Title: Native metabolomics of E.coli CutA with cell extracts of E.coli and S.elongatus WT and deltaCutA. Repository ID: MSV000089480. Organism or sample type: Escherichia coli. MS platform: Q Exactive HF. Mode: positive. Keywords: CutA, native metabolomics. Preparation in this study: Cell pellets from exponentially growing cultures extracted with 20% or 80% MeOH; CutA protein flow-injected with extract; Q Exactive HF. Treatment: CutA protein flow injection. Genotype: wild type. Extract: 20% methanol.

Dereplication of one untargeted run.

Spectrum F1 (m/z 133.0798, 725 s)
70.9118 = 75
88.0223 = 1000 C3H6NS+ loss of C2H7N
89.9291 = 78
105.0699 = 121
106.8884 = 72
108.8938 = 68
Annotation: Likely formula C5H12N2S ([M+H]+, ion C5H13N2S+). (p = 0.93).
Possible structures for C5H12N2S [M+H]+ (probability): Tetramethylthiourea, CN(C)C(=S)N(C)C (0.46) | N,N'-Diethylthiourea, CCNC(=S)NCC (0.19) | none of these (0.35)

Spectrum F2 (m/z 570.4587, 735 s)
55.0530 = 42
89.0604 = 1000 C4H9O2+
133.0863 = 479 C6H13O3+
177.1122 = 128 C8H17O4+
227.8799 = 55
Annotation: Likely formula C29H60O9 ([M+NH4]+, ion C29H64NO9+). (p = 0.93).
Possible structures for C29H60O9 [M+NH4]+ (probability): CCCCCCCCCCCC(C)OCCOCCOCCOCCOCCOCCOCCOCCO (0.26) | CCCCCCCCCCCCCOCCOCCOCCOCCOCCOCCOCCOCCO (0.14) | CCCCCCCCCCC(CC)OCCOCCOCCOCCOCCOCCOCCOCCO (in silico) (0.04) | CCCCCCC(CCCCCC)OCCOCCOCCOCCOCCOCCOCCOCCO (in silico) (0.03) | none of these (0.53)

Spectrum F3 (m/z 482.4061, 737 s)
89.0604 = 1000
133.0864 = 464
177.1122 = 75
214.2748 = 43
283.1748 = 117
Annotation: Likely formula C25H52O7 ([M+NH4]+, ion C25H56NO7+). Likely class: Organooxygen compounds. (p = 0.92).
Possible structures for C25H52O7 [M+NH4]+ (probability): CCCCCCCCCCCCCOCCOCCOCCOCCOCCOCCO (0.28) | CCCCCCCCCCCC(C)OCCOCCOCCOCCOCCOCCO (in silico) (0.06) | none of these (0.66)

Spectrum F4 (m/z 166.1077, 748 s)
56.0502 = 63 C3H6N+
58.0660 = 67 C3H8N+
74.0606 = 114 C3H8NO+ loss of C3H8O3
78.9258 = 40
118.0866 = 748 C5H12NO2+ loss of CH4O2
120.0812 = 63
122.0816 = 93 C4H12NO3+ loss of C2H4O
124.0874 = 77
166.1078 = 1000 precursor
Annotation: Composition C6H16NO4+; not identified further. Likely class: Organonitrogen compounds. (p = 1.00).
Possible structures for C6H15NO4 [M+H]+ (probability): 2-hydroxy-N,N-bis(2-hydroxyethyl)ethanamine oxide, [O-][N+](CCO)(CCO)CCO (0.37) | none of these (0.63)

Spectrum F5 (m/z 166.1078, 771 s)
56.0503 = 86 C3H6N+
58.0659 = 61 C3H8N+
74.0607 = 109 C3H8NO+ loss of C3H8O3
118.0867 = 771 C5H12NO2+ loss of CH4O2
120.0816 = 87
124.0865 = 121
125.9621 = 49
166.1081 = 1000 precursor
Annotation: Composition C6H16NO4+; not identified further. Likely class: Organonitrogen compounds. (p = 1.00).
Possible structures for C6H15NO4 [M+H]+ (probability): 2-hydroxy-N,N-bis(2-hydroxyethyl)ethanamine oxide, [O-][N+](CCO)(CCO)CCO (0.37) | none of these (0.63)

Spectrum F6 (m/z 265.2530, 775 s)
55.0550 = 447 C4H7+
57.0708 = 304 C4H9+
67.0549 = 364 C5H7+
69.0706 = 1000 C5H9+
71.0862 = 151 C5H11+
81.0706 = 637 C6H9+
83.0862 = 820 C6H11+
93.0707 = 260 C7H9+
95.0861 = 599 C7H11+
97.0654 = 160 C6H9O+
97.1018 = 539 C7H13+
107.0859 = 242 C8H11+
109.1017 = 395 C8H13+
111.0809 = 122 C7H11O+
111.1174 = 230 C8H15+
121.1014 = 393 C9H13+
123.1173 = 161 C9H15+
135.1169 = 383 C10H15+
149.1328 = 244 C11H17+
163.1489 = 125 C12H19+
247.2423 = 360 C18H31+ loss of H2O
265.2526 = 504 precursor
Annotation: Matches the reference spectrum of FA 18:1: C18H34O2, ion [M+H-H2O]+. Class: fatty acid.

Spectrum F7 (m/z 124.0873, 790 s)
54.0596 = 51
79.0621 = 47
83.0612 = 120 C4H7N2+ loss of C2H3N
124.0871 = 1000 precursor
Annotation: Composition C6H10N3+; not identified further. (p = 0.96)

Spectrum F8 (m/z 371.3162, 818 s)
55.0551 = 118 C4H7+
57.0707 = 348 C4H9+
71.0863 = 359 C5H11+
83.0500 = 136 C5H7O+
91.0578 = 95
101.0603 = 797 C5H9O2+
111.0445 = 643 C6H7O2+
129.0550 = 1000 C6H9O3+
147.0655 = 817 C6H11O4+
285.0090 = 52
Annotation: Di(2-ethylhexyl) adipate, C22H42O4, [M+H]+, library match (level 2). SMILES CCCCC(CC)COC(=O)CCCCC(=O)OCC(CC)CCCC. (Fatty Acyls)
